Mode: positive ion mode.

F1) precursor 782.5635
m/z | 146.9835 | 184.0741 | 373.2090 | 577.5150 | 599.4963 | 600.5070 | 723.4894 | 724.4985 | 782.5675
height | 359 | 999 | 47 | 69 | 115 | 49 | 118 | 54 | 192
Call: Composition C42H82NNaO8P+; not identified further. Class: Glycerophospholipids. It comes off at 8.2 min.

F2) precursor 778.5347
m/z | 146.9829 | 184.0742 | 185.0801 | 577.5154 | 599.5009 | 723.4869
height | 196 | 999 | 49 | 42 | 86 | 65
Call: [M+H]+ of PC 36:6, C44H76NO8P. It comes off at 8.5 min.

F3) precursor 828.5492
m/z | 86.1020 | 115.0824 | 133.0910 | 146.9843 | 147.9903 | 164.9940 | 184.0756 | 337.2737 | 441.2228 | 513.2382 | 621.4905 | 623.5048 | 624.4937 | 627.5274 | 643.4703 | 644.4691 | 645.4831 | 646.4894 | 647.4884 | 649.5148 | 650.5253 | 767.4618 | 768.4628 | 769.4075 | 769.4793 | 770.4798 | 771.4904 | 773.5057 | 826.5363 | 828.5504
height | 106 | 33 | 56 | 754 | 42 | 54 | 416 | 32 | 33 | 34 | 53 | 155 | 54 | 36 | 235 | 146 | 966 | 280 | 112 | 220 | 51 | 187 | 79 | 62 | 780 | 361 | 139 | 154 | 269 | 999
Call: Composition C46H80NNaO8P+; not identified further. Class: Glycerophospholipids. It comes off at 8.7 min.
Peak formulas, by exact mass: 146.9843: C4H4O4P+; 164.9940: C2H7NaO5P+; 621.4905: C41H65O4+; 643.4703: C34H69NaO7P+; 769.4793: C43H71NaO8P+ (loss of C3H9N); 828.5504: C46H80NNaO8P+ (precursor)

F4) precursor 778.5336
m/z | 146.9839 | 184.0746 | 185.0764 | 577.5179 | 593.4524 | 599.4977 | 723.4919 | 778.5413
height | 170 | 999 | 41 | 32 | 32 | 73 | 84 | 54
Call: [M+H]+ of PC 36:6, C44H76NO8P. It comes off at 8.8 min.
Peak formulas, by exact mass: 146.9839: C4H4O4P+; 778.5413: C44H77NO8P+ (precursor)

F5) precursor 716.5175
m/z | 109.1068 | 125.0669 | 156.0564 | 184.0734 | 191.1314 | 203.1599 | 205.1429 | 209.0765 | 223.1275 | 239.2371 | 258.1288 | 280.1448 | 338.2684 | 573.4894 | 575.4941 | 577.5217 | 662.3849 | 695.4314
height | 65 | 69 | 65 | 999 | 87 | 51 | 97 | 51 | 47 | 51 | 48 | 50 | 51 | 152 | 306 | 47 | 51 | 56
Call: Composition C39H75NO8P+; not identified further. Class: Glycerophospholipids. It comes off at 8.9 min.
Peak formulas, by exact mass: 258.1288: C19H16N+; 573.4894: C37H65O4+; 575.4941: C36H65NO4+•; 577.5217: C37H69O4+

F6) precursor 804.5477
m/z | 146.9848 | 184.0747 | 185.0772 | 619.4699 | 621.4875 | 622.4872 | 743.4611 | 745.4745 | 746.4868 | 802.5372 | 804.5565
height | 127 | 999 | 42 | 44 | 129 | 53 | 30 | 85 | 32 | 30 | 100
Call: [M+H]+ of PC 38:7, C46H78NO8P. It comes off at 9.9 min.
Peak formulas, by exact mass: 146.9848: C4H4O4P+; 621.4875: C34H70O7P+; 622.4872: C40H64NO4+; 804.5565: C46H79NO8P+ (precursor)

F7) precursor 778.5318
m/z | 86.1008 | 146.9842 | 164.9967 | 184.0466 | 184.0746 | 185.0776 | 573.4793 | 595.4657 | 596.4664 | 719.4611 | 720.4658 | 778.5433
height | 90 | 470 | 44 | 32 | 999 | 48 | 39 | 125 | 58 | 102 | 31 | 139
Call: Composition C42H78NNaO8P+; not identified further. Class: Glycerophospholipids. It comes off at 10.7 min.
Peak formulas, by exact mass: 146.9842: C4H4O4P+; 778.5433: C42H78NNaO8P+ (precursor)

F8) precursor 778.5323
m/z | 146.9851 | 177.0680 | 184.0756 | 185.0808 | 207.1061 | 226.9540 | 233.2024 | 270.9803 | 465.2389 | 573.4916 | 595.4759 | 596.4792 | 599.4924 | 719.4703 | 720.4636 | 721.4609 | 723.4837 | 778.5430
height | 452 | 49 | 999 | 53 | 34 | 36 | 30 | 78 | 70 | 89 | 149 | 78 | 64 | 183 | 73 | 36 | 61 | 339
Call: Likely formula C44H76NO8P ([M+H]+, ion C44H77NO8P+). Class: Glycerophospholipids. It comes off at 11.2 min.
Peak formulas, by exact mass: 146.9851: C4H4O4P+; 177.0680: C7H14O3P+; 573.4916: C37H65O4+; 595.4759: C39H63O4+; 719.4703: C41H68O8P+ (loss of C3H9N); 720.4636: C40H67NO8P+ (loss of C4H10); 778.5430: C44H77NO8P+ (precursor)

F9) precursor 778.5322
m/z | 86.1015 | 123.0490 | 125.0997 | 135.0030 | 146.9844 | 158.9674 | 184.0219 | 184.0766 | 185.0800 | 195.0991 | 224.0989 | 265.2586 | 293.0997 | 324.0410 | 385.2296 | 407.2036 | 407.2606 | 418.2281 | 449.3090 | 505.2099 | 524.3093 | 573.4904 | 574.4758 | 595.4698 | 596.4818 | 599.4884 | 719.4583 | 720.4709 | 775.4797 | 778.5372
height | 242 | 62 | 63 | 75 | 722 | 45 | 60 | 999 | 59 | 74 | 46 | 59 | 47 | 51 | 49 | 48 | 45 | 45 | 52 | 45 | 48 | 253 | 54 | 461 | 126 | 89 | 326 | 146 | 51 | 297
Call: Composition C42H78NNaO8P+; not identified further. Class: Glycerophospholipids. It comes off at 11.7 min.
Peak formulas, by exact mass: 146.9844: C4H4O4P+; 184.0219: C5H7NNaO5+; 195.0991: C9H16NaO3+; 407.2606: C27H35O3+; 573.4904: C37H65O4+; 778.5372: C42H78NNaO8P+ (precursor)

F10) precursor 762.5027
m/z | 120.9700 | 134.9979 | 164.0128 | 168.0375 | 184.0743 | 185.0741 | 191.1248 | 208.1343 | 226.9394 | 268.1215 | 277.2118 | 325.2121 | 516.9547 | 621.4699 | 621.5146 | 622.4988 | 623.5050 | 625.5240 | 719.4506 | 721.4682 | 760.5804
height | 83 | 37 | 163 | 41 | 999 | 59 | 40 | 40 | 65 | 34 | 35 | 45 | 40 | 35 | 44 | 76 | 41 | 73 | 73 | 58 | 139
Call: Formula only (level 4): ion C43H73NO8P+; adduct uncertain. It comes off at 13.1 min.
Peak formulas, by exact mass: 120.9700: C2H2O4P+; 622.4988: C37H69NO4P+; 623.5050: C41H67O4+; 625.5240: C41H69O4+

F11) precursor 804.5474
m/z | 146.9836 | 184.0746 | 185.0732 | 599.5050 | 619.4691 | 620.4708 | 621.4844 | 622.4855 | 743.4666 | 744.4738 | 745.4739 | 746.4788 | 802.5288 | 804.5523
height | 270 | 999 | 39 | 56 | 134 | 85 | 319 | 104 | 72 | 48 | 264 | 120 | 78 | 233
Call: Composition C44H80NNaO8P+; not identified further. Class: Glycerophospholipids. It comes off at 13.1 min.
Peak formulas, by exact mass: 619.4691: C32H69NaO7P+; 804.5523: C44H80NNaO8P+ (precursor)

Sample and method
Organism or sample type: Mus musculus
Instrument: maXis 4G
This injection: material: liver; extract: methanol-water (7:3); treatment: PLT bile acid gavage
Dataset: Bile acids gavage experiment
Accession: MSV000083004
